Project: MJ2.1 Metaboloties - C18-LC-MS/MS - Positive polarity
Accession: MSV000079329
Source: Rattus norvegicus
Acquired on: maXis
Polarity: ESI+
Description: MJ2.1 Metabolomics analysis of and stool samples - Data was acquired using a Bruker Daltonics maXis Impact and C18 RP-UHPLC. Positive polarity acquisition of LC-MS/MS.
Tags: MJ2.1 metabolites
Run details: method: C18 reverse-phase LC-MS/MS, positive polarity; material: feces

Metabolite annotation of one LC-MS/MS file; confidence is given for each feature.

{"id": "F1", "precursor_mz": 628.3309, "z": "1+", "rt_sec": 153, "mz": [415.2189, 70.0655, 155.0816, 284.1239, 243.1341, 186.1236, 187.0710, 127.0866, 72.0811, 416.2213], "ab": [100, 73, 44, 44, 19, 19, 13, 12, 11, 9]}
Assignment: Ion C27H46N7O10+, likely [M+H]+ of C27H45N7O10; structure open. (p = 0.93).
Peak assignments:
  415.2189 C18H31N4O7+
  284.1239 C12H18N3O5+
  187.0710 C7H11N2O4+
  186.1236 C8H16N3O2+
  155.0816 C7H11N2O2+
  127.0866 C6H11N2O+
  72.0811 C4H10N+
  70.0655 C4H8N+

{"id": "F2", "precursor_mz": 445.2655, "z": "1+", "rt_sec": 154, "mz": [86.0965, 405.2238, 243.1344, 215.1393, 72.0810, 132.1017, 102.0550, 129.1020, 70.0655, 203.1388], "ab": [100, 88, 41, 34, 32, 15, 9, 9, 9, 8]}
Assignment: Ion C20H37N4O7+, likely [M+H]+ of C20H36N4O7; structure open. (p = 0.90).
Peak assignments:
  243.1344 C11H19N2O4+
  215.1393 C10H19N2O3+
  203.1388 C9H19N2O3+
  132.1017 C6H14NO2+
  129.1020 C6H13N2O+
  102.0550 C4H8NO2+
  86.0965 C5H12N+
  72.0810 C4H10N+
  70.0655 C4H8N+

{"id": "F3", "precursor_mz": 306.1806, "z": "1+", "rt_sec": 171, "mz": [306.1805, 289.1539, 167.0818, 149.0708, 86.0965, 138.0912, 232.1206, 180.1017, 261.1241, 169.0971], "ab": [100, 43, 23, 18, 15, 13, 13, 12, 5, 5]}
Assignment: Tentative composition C16H24N3O3+. (p = 0.86).
Peak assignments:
  306.1805 C16H24N3O3+ (precursor)
  289.1539 C16H21N2O3+ loss of NH3
  261.1241 C14H17N2O3+ loss of C2H7N
  232.1206 C13H16N2O2+•
  180.1017 C10H14NO2+
  169.0971 C8H13N2O2+
  167.0818 C8H11N2O2+
  149.0708 C8H9N2O+
  138.0912 C8H12NO+
  86.0965 C5H12N+

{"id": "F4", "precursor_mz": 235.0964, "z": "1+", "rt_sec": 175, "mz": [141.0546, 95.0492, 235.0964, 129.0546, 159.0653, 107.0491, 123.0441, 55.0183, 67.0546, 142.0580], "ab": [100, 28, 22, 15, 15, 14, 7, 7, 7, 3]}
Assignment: Ion C13H15O4+, likely [M+H]+ of C13H14O4; structure open. (p = 0.98).
Peak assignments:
  235.0964 C13H15O4+ (precursor)
  159.0653 C7H11O4+ loss of C6H4
  141.0546 C7H9O3+ loss of C6H6O
  129.0546 C6H9O3+
  123.0441 C7H7O2+
  107.0491 C7H7O+
  95.0492 C6H7O+
  67.0546 C5H7+
  55.0183 C3H3O+

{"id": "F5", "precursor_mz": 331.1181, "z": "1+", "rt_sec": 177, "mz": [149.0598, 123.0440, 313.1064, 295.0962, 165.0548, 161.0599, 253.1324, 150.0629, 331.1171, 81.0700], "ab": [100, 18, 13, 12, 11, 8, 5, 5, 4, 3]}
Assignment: Ion C18H19O6+, likely [M+H]+ of C18H18O6; structure open. (p = 0.99).
Peak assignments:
  331.1171 C18H19O6+ (precursor)
  313.1064 C18H17O5+ loss of H2O
  295.0962 C18H15O4+ loss of 2 H2O
  165.0548 C9H9O3+
  161.0599 C10H9O2+
  149.0598 C9H9O2+
  123.0440 C7H7O2+
Possible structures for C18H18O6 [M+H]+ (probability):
  3,4-bis[(3,4-dihydroxyphenyl)methyl]oxolan-2-one, O=C1OCC(Cc2ccc(O)c(O)c2)C1Cc1ccc(O)c(O)c1: 0.13
  O=C1OCC(Cc2cc(O)cc(O)c2)C1Cc1cc(O)cc(O)c1 (in silico): 0.06
  none of these: 0.81

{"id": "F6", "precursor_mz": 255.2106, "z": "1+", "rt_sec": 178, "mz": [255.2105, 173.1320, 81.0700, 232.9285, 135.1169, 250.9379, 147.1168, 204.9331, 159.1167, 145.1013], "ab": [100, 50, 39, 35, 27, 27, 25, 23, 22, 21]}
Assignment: Composition C19H27+; not identified further. (p = 1.00).
Peak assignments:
  255.2105 C19H27+ (precursor)
  173.1320 C13H17+ loss of C6H10
  159.1167 C12H15+ loss of C7H12
  147.1168 C11H15+
  145.1013 C11H13+
  135.1169 C10H15+
  81.0700 C6H9+
Possible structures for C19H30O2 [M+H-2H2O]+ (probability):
  CC12C=CCC1C1C(O)CC3CC(O)CCC3(C)C1CC2: 0.07
  CC12C=CC3C(CCC4CC(O)CCC43C)C1CCC2O: 0.05
  Cetadiol, CC12CCC3C(CC=C4CC(O)CCC43C)C1CC(O)C2: 0.03
  none of these: 0.85

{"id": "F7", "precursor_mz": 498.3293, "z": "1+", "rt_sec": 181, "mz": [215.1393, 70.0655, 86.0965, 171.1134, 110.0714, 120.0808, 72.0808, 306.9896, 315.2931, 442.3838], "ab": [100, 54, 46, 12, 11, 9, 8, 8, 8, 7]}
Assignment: Ion C24H44N5O6+, likely [M+H]+ of C24H43N5O6; structure open. (p = 0.96).
Peak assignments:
  215.1393 C10H19N2O3+
  171.1134 C8H15N2O2+
  120.0808 C8H10N+
  110.0714 C5H8N3+
  86.0965 C5H12N+
  72.0808 C4H10N+
  70.0655 C4H8N+

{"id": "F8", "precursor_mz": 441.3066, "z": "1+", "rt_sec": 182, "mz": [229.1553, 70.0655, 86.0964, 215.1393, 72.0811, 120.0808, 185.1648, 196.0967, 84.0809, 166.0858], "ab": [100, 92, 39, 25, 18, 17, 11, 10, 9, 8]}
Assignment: Ion C22H41N4O5+, likely [M+H]+ of C22H40N4O5; structure open. (p = 0.97).
Peak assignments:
  229.1553 C11H21N2O3+
  215.1393 C10H19N2O3+
  196.0967 C10H14NO3+
  185.1648 C10H21N2O+
  166.0858 C9H12NO2+
  120.0808 C8H10N+
  86.0964 C5H12N+
  84.0809 C5H10N+
  72.0811 C4H10N+
  70.0655 C4H8N+

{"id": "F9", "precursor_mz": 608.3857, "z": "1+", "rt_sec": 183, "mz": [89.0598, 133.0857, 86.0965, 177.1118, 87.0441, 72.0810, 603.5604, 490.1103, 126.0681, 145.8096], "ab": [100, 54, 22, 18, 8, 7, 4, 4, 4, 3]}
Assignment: Composition C26H58NO14+; not identified further. (p = 0.99).
Peak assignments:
  177.1118 C8H17O4+
  133.0857 C6H13O3+
  89.0598 C4H9O2+
  87.0441 C4H7O2+

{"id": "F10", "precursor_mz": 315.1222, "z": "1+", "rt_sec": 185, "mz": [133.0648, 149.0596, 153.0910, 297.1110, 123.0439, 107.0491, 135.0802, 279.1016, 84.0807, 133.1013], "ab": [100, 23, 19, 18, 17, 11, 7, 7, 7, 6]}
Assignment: Ion C18H19O5+, likely [M+H]+ of C18H18O5; structure open. (p = 0.82).
Peak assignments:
  297.1110 C18H17O4+ loss of H2O
  279.1016 C18H15O3+ loss of 2 H2O
  153.0910 C9H13O2+
  149.0596 C9H9O2+
  135.0802 C9H11O+
  133.1013 C10H13+
  133.0648 C9H9O+
  123.0439 C7H7O2+
  107.0491 C7H7O+
Possible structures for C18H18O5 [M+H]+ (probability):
  5-Hydroxyenterolactone, O=C1OCC(Cc2cccc(O)c2)C1Cc1cc(O)cc(O)c1: 0.18
  6-Hydroxyenterolactone, O=C1OCC(Cc2cccc(O)c2)C1Cc1cc(O)ccc1O: 0.06
  4'-Hydroxyenterolactone, O=C1OCC(Cc2ccc(O)c(O)c2)C1Cc1cccc(O)c1: 0.06
  2-Hydroxyenterolactone, O=C1OCC(Cc2cccc(O)c2)C1Cc1cccc(O)c1O: 0.04
  4-Hydroxyenterolactone, O=C1OCC(Cc2cccc(O)c2)C1Cc1ccc(O)c(O)c1: 0.03
  none of these: 0.63

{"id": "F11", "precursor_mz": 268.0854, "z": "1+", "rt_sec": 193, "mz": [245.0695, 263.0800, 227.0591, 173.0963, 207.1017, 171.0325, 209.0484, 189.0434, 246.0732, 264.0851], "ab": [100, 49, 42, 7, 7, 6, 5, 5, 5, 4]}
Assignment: No annotation.

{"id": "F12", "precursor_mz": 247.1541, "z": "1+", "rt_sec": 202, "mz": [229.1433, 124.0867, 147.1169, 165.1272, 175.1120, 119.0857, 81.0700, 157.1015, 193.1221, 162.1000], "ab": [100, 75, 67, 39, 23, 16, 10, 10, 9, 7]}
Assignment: Ion C12H23O5+, likely [M+H]+ of C12H22O5; structure open. (p = 0.97).
Peak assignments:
  229.1433 C12H21O4+ loss of H2O
  193.1221 C12H17O2+ loss of 3 H2O
  175.1120 C12H15O+ loss of H8O4
  165.1272 C11H17O+ loss of CH6O4
  157.1015 C12H13+ loss of H10O5
  147.1169 C11H15+
  119.0857 C9H11+
  81.0700 C6H9+
Possible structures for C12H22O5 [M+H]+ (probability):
  3-hydroxydodecanedioic acid, O=C(O)CCCCCCCCC(O)CC(=O)O: 0.30
  6-hydroxydodecanedioic acid, O=C(O)CCCCCC(O)CCCCC(=O)O: 0.08
  5-hydroxydodecanedioic acid, O=C(O)CCCCCCC(O)CCCC(=O)O: 0.05
  none of these: 0.57

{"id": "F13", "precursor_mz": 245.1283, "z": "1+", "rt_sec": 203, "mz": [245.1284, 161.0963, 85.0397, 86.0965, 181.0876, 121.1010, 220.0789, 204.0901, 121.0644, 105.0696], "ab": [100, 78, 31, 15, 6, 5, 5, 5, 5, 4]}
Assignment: Composition C14H17N2O2+; not identified further. (p = 0.99).
Peak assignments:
  245.1284 C14H17N2O2+ (precursor)
  161.0963 C11H13O+ loss of C3H4N2O
  121.1010 C9H13+
  121.0644 C8H9O+
  105.0696 C8H9+
  86.0965 C5H12N+
  85.0397 C3H5N2O+

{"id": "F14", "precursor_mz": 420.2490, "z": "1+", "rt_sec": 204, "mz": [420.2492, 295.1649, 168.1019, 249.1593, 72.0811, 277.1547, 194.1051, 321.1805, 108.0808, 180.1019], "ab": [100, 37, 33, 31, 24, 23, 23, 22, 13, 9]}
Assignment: Composition C22H34N3O5+; not identified further. (p = 0.98).
Peak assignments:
  420.2492 C22H34N3O5+ (precursor)
  321.1805 C17H25N2O4+ loss of C5H9NO
  295.1649 C15H23N2O4+
  277.1547 C15H21N2O3+
  249.1593 C14H21N2O2+
  194.1051 C10H14N2O2+•
  180.1019 C10H14NO2+
  168.1019 C9H14NO2+
  108.0808 C7H10N+
  72.0811 C4H10N+

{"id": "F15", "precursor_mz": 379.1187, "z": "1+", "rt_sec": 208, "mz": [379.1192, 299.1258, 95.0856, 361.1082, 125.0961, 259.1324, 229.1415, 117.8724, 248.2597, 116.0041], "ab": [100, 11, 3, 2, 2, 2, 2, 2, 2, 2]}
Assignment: Ion C17H24NaO6S+, likely [M+Na]+ of C17H24O6S; structure open. This ion alone may not settle the call. (p = 0.91).
Peak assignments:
  379.1192 C17H24NaO6S+ (precursor)
  361.1082 C17H22NaO5S+ loss of H2O
  299.1258 C16H20NaO4+ loss of CH4O2S
  259.1324 C16H19O3+
  125.0961 C8H13O+
  95.0856 C7H11+

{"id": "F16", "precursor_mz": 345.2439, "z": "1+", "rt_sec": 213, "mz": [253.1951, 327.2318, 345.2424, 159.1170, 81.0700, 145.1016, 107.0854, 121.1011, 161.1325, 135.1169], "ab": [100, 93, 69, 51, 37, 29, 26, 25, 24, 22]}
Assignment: Level 3: related to the [M+H-H2O]+ ion of Deoxycholic acid, CC(CCC(=O)O)C1CCC2C3CCC4CC(O)CCC4(C)C3CC(O)C12C, with -C2H6 (-30.0470 Da). Ion formula C22H33O3+. Treat the relationship as a lead only.
Peak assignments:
  345.2424 C22H33O3+ (precursor)
  327.2318 C22H31O2+ loss of H2O
  161.1325 C12H17+
  159.1170 C12H15+
  145.1016 C11H13+
  135.1169 C10H15+
  121.1011 C9H13+
  107.0854 C8H11+
  81.0700 C6H9+

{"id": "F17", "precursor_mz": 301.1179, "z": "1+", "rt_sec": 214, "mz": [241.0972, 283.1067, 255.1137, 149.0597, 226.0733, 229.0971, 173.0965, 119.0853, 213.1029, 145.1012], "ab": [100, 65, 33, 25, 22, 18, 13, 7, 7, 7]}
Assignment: Ion C16H17N2O4+, likely [M+H]+ of C16H16N2O4; structure open. (p = 0.88).
Peak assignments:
  283.1067 C16H15N2O3+ loss of H2O
  255.1137 C15H15N2O2+ loss of CH2O2
  241.0972 C14H13N2O2+ loss of C2H4O2
  229.0971 C13H13N2O2+ loss of C3H4O2
  226.0733 C13H10N2O2+•
  213.1029 C13H13N2O+ loss of C3H4O3
  173.0965 C12H13O+
  149.0597 C9H9O2+
  145.1012 C11H13+
  119.0853 C9H11+
Possible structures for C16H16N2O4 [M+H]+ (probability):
  C=CC1=C(C)C(=CC2=NC(=O)C(CCC(=O)O)=C2C)NC1=O: 0.15
  none of these: 0.85

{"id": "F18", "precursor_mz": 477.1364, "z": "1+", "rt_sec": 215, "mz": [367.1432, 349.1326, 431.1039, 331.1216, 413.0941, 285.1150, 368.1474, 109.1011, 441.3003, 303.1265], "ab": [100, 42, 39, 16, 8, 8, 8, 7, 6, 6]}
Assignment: Not annotated.

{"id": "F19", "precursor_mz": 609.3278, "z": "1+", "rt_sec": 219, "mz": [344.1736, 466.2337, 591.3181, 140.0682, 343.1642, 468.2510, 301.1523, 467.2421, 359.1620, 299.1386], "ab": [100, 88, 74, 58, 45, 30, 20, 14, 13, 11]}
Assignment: Ion C33H45N4O7+, likely [M+H]+ of C33H44N4O7; structure open. Likely class: Tetrapyrroles and derivatives. (p = 0.95).
Peak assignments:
  591.3181 C33H43N4O6+ loss of H2O
  467.2421 C28H35O6+
  466.2337 C26H32N3O5+
  359.1620 C19H23N2O5+
  344.1736 C19H24N2O4+•
  343.1642 C19H23N2O4+
  299.1386 C17H19N2O3+

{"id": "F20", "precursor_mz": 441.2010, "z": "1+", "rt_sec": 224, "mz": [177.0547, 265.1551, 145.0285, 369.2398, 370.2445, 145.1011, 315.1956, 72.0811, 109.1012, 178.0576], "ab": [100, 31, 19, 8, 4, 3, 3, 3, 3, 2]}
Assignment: Diferuloyl putrescine, COc1cc(C=CC(=O)NCCCCNC(=O)C=Cc2ccc(O)c(OC)c2)ccc1O; C24H28N2O6, [M+H]+. No standard was run. Likely class: Cinnamic acids and derivatives. (p = 0.93).
Peak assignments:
  265.1551 C14H21N2O3+ from *NCCCCNC(=O)C=Cc1ccc(O)c(OC)c1
  177.0547 C10H9O3+ feruloyl acylium
  145.0285 C9H5O2+
Possible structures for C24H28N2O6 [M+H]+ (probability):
  Diferuloyl putrescine, COc1cc(C=CC(=O)NCCCCNC(=O)C=Cc2ccc(O)c(OC)c2)ccc1O: 0.93
  none of these: 0.07

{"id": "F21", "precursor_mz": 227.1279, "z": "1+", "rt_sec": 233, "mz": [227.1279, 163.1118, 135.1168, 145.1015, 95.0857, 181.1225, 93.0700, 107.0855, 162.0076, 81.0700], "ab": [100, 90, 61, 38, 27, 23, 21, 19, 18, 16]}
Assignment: Ion C12H19O4+, likely [M+H]+ of C12H18O4; structure open. (p = 0.89).
Peak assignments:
  227.1279 C12H19O4+ (precursor)
  181.1225 C11H17O2+ loss of CH2O2
  163.1118 C11H15O+ loss of CH2O2 + H2O
  145.1015 C11H13+ loss of CH6O4
  135.1168 C10H15+ loss of C2H4O4
  107.0855 C8H11+
  95.0857 C7H11+
  93.0700 C7H9+
  81.0700 C6H9+

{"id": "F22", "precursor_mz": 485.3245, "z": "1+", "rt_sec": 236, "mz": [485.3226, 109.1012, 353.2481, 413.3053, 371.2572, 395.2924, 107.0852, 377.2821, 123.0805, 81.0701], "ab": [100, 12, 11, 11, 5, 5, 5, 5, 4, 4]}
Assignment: Composition C28H46NaO5+; not identified further. This ion alone may not settle the call. (p = 0.98).
Peak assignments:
  485.3226 C28H46NaO5+ (precursor)
  413.3053 C27H41O3+ loss of CH5NaO2
  395.2924 C25H40NaO2+ loss of C3H6O3
  123.0805 C8H11O+
  109.1012 C8H13+
  107.0852 C8H11+
  81.0701 C6H9+

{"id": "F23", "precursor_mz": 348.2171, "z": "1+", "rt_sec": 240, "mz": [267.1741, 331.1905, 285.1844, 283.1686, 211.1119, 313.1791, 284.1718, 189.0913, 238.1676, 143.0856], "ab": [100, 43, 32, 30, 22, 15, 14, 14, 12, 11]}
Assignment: Ion C20H30NO4+, likely [M+NH4]+ of C20H26O4; structure open. (p = 0.95).
Peak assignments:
  331.1905 C20H27O4+ loss of NH3
  313.1791 C20H25O3+ loss of H2O + NH3
  285.1844 C19H25O2+ loss of CH5NO2
  283.1686 C19H23O2+ loss of CH7NO2
  267.1741 C19H23O+ loss of CH7NO3
  189.0913 C12H13O2+
  143.0856 C11H11+
Possible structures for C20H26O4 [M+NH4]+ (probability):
  C=C1C(=O)C23CCC1CC2C12CCCC(C)(COC1=O)C2CC3O: 0.11
  C=C1C(=O)C23CCC4C5(C)CCCC4(OC5=O)C2(C)CCC1(O)C3: 0.05
  CC1(C(=O)O)CCCC2(C)C1CCC1(C=O)c3occc3CCC12: 0.03
  none of these: 0.81

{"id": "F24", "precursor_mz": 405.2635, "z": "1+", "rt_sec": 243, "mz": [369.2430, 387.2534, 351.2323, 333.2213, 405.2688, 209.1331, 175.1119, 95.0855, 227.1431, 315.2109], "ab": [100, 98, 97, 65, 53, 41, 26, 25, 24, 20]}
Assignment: Formula C24H36O5, ion [M+H]+. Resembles 3a-7,12-diketo-cholanic-acid (C1CC2(C)C(CC(=O)C3C2CC(=O)C2(C)C(C(C)CCC(=O)O)CCC32)CC1O) but not peak for peak; possibly an isomer.
Peak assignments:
  387.2534 C24H35O4+ loss of H2O
  369.2430 C24H33O3+ loss of 2 H2O
  351.2323 C24H31O2+ loss of 3 H2O
  333.2213 C24H29O+ loss of H8O4
  227.1431 C16H19O+
  209.1331 C16H17+
  95.0855 C7H11+

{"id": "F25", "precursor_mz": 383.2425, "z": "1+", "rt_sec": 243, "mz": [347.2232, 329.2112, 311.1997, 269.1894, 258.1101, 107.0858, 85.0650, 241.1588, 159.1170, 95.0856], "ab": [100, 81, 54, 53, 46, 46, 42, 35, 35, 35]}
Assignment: Ion C21H35O6+, likely [M+H]+ of C21H34O6; structure open. (p = 0.94).
Peak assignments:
  347.2232 C21H31O4+ loss of 2 H2O
  329.2112 C21H29O3+ loss of 3 H2O
  311.1997 C21H27O2+ loss of H8O4
  269.1894 C19H25O+
  258.1101 C12H18O6+•
  159.1170 C12H15+
  107.0858 C8H11+
  95.0856 C7H11+
  85.0650 C5H9O+

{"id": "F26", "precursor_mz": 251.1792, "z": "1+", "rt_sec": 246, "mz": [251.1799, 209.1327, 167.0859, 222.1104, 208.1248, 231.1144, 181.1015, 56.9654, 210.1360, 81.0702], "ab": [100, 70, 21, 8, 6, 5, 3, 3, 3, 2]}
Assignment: Composition C19H23+; not identified further. (p = 1.00).
Peak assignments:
  251.1799 C19H23+ (precursor)
  209.1327 C16H17+ loss of C3H6
  181.1015 C14H13+ loss of C5H10
  167.0859 C13H11+ loss of C6H12

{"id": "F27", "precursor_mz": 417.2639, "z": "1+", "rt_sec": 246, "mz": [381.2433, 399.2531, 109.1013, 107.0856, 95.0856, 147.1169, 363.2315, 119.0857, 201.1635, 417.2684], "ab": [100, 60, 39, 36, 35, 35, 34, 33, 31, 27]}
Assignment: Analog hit: Gitoxigenin | CC12CCC(O)CC1CCC1C2CCC2(C)C(C3=CC(=O)OC3)C(O)CC12O | [M+H-H2O]+ | delta +44.0262 | +C2H4O. That gives C25H37O5+. The scaffold is a hypothesis.
Peak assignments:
  417.2684 C25H37O5+ (precursor)
  399.2531 C25H35O4+ loss of H2O
  381.2433 C25H33O3+ loss of 2 H2O
  363.2315 C25H31O2+ loss of 3 H2O
  147.1169 C11H15+
  119.0857 C9H11+
  109.1013 C8H13+
  107.0856 C8H11+
  95.0856 C7H11+

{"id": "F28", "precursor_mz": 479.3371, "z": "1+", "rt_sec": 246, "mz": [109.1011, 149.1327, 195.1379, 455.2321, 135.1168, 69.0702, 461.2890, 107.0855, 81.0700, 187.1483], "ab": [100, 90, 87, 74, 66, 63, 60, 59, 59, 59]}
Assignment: Composition C28H47O6+; not identified further. (p = 0.99).
Peak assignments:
  195.1379 C12H19O2+
  187.1483 C14H19+
  149.1327 C11H17+
  135.1168 C10H15+
  109.1011 C8H13+
  107.0855 C8H11+
  81.0700 C6H9+
  69.0702 C5H9+

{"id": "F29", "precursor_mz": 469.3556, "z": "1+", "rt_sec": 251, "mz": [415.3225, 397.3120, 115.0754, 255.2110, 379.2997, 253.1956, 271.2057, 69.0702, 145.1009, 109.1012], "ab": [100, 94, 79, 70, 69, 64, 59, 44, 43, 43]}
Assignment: Ion C27H49O6+, likely [M+H]+ of C27H48O6; structure open. Likely class: Steroids and steroid derivatives. (p = 0.96).
Peak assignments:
  415.3225 C27H43O3+ loss of 3 H2O
  397.3120 C27H41O2+ loss of H8O4
  379.2997 C27H39O+ loss of H10O5
  255.2110 C19H27+
  253.1956 C19H25+
  145.1009 C11H13+
  115.0754 C6H11O2+
  109.1012 C8H13+
  69.0702 C5H9+

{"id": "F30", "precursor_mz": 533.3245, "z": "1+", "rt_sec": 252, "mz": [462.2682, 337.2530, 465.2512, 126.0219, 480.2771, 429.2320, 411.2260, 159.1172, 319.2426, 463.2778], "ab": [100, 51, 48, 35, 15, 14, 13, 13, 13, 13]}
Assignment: [M+NH4]+ of C26H45NO7S: Taurocholic acid, CC(CCC(=O)NCCS(=O)(=O)O)C1CCC2C3C(O)CC4CC(O)CCC4(C)C3CC(O)C12C, or an isomer much like it. (p = 0.91).
Peak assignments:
  480.2771 C26H42NO5S+ loss of 2 H2O + NH3
  463.2778 C26H41NO4S+•
  462.2682 C26H40NO4S+ loss of H9NO3
  429.2320 C22H37O6S+
  159.1172 C12H15+
  126.0219 C2H8NO3S+

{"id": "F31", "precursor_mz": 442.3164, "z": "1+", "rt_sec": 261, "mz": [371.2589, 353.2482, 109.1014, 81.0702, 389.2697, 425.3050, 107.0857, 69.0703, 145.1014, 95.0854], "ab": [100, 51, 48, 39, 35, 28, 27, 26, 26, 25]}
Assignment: Ion C24H44NO6+, likely [M+NH4]+ of C24H40O6; structure open. (p = 0.73).
Peak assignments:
  389.2697 C24H37O4+ loss of 2 H2O + NH3
  371.2589 C24H35O3+ loss of H9NO3
  353.2482 C24H33O2+ loss of H11NO4
  145.1014 C11H13+
  109.1014 C8H13+
  107.0857 C8H11+
  95.0854 C7H11+
  81.0702 C6H9+
  69.0703 C5H9+
Possible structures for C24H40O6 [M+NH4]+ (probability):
  CC(CC(O)C(=O)O)C1CC(O)C2C3C(O)CC4CC(O)CCC4(C)C3CCC12C: 0.08
  CC(CCC(=O)O)C1CCC2C3C(O)CC4CC(O)CCC4(CO)C3CC(O)C12C: 0.03
  none of these: 0.89

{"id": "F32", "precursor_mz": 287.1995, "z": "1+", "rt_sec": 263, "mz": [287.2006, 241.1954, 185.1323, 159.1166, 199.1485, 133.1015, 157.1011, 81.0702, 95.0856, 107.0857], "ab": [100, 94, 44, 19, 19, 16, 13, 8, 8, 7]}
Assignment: Composition C19H27O2+; not identified further. (p = 1.00).
Peak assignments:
  287.2006 C19H27O2+ (precursor)
  241.1954 C18H25+ loss of CH2O2
  199.1485 C15H19+ loss of C4H8O2
  185.1323 C14H17+
  159.1166 C12H15+
  157.1011 C12H13+
  133.1015 C10H13+
  107.0857 C8H11+
  95.0856 C7H11+
  81.0702 C6H9+

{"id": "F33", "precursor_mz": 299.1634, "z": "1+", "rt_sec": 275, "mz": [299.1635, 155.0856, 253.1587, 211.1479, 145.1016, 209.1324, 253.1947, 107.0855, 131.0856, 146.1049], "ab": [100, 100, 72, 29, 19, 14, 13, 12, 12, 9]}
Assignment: Composition C19H23O3+; not identified further. May be an in-source fragment. (p = 1.00).
Peak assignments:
  299.1635 C19H23O3+ (precursor)
  253.1587 C18H21O+ loss of CH2O2
  211.1479 C16H19+ loss of C3H4O3
  209.1324 C16H17+ loss of C3H6O3
  155.0856 C12H11+
  145.1016 C11H13+
  131.0856 C10H11+
  107.0855 C8H11+

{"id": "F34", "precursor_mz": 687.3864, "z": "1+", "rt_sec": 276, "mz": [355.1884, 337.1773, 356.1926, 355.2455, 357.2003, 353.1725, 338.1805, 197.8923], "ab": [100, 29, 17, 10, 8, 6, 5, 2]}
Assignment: Composition C40H56NaO8+; not identified further. (p = 0.96).
Peak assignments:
  355.2455 C18H36NaO5+
  355.1884 C20H28NaO4+
  353.1725 C20H26NaO4+
  337.1773 C20H26NaO3+

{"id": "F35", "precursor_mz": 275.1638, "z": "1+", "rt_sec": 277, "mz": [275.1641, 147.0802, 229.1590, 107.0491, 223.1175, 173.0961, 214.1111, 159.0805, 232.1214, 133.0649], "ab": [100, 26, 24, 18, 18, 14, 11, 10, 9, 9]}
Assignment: Composition C17H23O3+; not identified further. (p = 0.95).
Peak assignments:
  275.1641 C17H23O3+ (precursor)
  229.1590 C16H21O+ loss of CH2O2
  173.0961 C12H13O+
  159.0805 C11H11O+
  147.0802 C10H11O+
  133.0649 C9H9O+
  107.0491 C7H7O+

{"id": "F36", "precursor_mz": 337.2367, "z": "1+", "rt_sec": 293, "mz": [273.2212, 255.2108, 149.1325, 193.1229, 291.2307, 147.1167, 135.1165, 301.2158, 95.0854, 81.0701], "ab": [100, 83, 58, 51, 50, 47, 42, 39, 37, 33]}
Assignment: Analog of 1-Naphthalenepentanoic acid, decahydro-5-(methoxycarbonyl)-beta,5,8a-trimethyl-2-methylene- (C=C1CCC2C(C)(C(=O)OC)CCCC2(C)C1CCC(C)CC(=O)O); mass difference -14.0157, -CH2. That gives C20H32O4 ([M+H]+). The formula is firmer than the structure.
Peak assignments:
  301.2158 C20H29O2+ loss of 2 H2O
  291.2307 C19H31O2+ loss of CH2O2
  273.2212 C19H29O+ loss of CH2O2 + H2O
  255.2108 C19H27+ loss of CH6O4
  193.1229 C12H17O2+
  149.1325 C11H17+
  147.1167 C11H15+
  135.1165 C10H15+
  95.0854 C7H11+
  81.0701 C6H9+

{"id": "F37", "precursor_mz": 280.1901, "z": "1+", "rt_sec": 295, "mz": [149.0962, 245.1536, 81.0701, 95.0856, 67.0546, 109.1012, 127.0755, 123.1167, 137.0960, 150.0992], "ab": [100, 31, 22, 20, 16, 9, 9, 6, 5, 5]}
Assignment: Composition C16H26NO3+; not identified further. (p = 1.00).
Peak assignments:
  245.1536 C16H21O2+ loss of H2O + NH3
  149.0962 C10H13O+
  137.0960 C9H13O+
  127.0755 C7H11O2+
  123.1167 C9H15+
  109.1012 C8H13+
  95.0856 C7H11+
  81.0701 C6H9+
  67.0546 C5H7+

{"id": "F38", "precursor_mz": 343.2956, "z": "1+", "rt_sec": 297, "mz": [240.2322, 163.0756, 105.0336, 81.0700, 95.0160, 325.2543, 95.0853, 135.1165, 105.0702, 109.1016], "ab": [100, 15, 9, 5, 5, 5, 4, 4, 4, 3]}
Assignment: Tentative: Lauramidopropyl betaine (C19H38N2O3, [M+H]+), CCCCCCCCCCCC(=O)NCCC[N+](C)(C)CC(=O)[O-], or a close isomer. Chain, branch and double-bond positions are not determined.
Peak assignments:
  240.2322 C15H30NO+
  109.1016 C8H13+
  95.0853 C7H11+
  81.0700 C6H9+
